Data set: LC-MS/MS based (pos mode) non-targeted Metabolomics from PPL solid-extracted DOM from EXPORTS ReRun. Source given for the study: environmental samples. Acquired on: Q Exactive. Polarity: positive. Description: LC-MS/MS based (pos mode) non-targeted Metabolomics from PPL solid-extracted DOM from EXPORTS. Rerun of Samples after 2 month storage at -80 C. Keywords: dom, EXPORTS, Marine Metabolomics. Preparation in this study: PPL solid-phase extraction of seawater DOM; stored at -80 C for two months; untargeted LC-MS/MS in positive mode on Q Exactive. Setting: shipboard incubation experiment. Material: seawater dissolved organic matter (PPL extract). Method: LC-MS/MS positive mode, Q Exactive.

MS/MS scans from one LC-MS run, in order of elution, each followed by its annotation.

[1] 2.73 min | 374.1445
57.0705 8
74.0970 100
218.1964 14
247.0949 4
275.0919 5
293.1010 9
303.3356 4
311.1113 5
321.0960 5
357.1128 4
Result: The ion is C16H24NO9+. Another ion of the same compound would help confirm this. Estimated probability 0.94.
Assigned peaks: 275.0919 = C15H15O5+ (CH9NO4 lost) | 74.0970 = C4H12N+ | 57.0705 = C4H9+

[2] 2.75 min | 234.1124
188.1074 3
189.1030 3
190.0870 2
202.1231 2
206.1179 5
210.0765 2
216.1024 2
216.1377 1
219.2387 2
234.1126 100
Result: The ion is C13H16NO3+. Estimated probability 0.99.
Assigned peaks: 234.1126 = C13H16NO3+ (precursor) | 216.1024 = C13H14NO2+ (H2O lost) | 206.1179 = C12H16NO2+ (CO lost) | 190.0870 = C11H12NO2+ (C2H4O lost) | 188.1074 = C12H14NO+ (CH2O2 lost)

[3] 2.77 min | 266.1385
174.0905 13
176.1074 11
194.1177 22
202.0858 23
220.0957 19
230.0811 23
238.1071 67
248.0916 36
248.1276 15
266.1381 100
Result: The ion is C14H20NO4+. Estimated probability 0.99.
Assigned peaks: 266.1381 = C14H20NO4+ (precursor) | 238.1071 = C12H16NO4+ (C2H4 lost) | 202.0858 = C12H12NO2+ (C2H8O2 lost) | 194.1177 = C11H16NO2+ (C3H4O2 lost) | 176.1074 = C11H14NO+ (C3H6O3 lost)

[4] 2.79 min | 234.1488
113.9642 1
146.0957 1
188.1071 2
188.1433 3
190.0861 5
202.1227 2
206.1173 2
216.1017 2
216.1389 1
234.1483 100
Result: The ion is C14H20NO2+. Estimated probability 0.99.
Assigned peaks: 234.1483 = C14H20NO2+ (precursor) | 216.1389 = C14H18NO+ (H2O lost) | 206.1173 = C12H16NO2+ (C2H4 lost) | 202.1227 = C13H16NO+ (CH4O lost) | 190.0861 = C11H12NO2+ (C3H8 lost) | 188.1433 = C13H18N+ (CH2O2 lost) | 188.1071 = C12H14NO+ (C2H6O lost)

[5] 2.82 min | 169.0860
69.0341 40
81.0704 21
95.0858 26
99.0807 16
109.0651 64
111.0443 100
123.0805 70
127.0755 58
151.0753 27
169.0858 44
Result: The ion is C9H13O3+. Estimated probability 1.00.
Chance of each structure for C9H12O3 [M+H]+: 3-methyl-2-(3-oxobutyl)-2H-furan-5-one, CC(=O)CCC1OC(=O)C=C1C: 0.18 | Epoxyoxophorone, CC1(C)CC(=O)C2OC2(C)C1=O: 0.04 | 2-(3-oxobutyl)cyclopentane-1,3-dione, CC(=O)CCC1C(=O)CCC1=O: 0.03 | CC(=O)CCC1=C(C)COC1=O (in silico): 0.03 | not listed: 0.72
Assigned peaks: 169.0858 = C9H13O3+ (precursor) | 151.0753 = C9H11O2+ (H2O lost) | 127.0755 = C7H11O2+ (C2H2O lost) | 123.0805 = C8H11O+ (CH2O2 lost) | 111.0443 = C6H7O2+ (C3H6O lost) | 109.0651 = C7H9O+ (C2H4O2 lost) | 99.0807 = C6H11O+ (C3H2O2 lost) | 95.0858 = C7H11+ (C2H2O3 lost) | 81.0704 = C6H9+ (C3H4O3 lost) | 69.0341 = C4H5O+
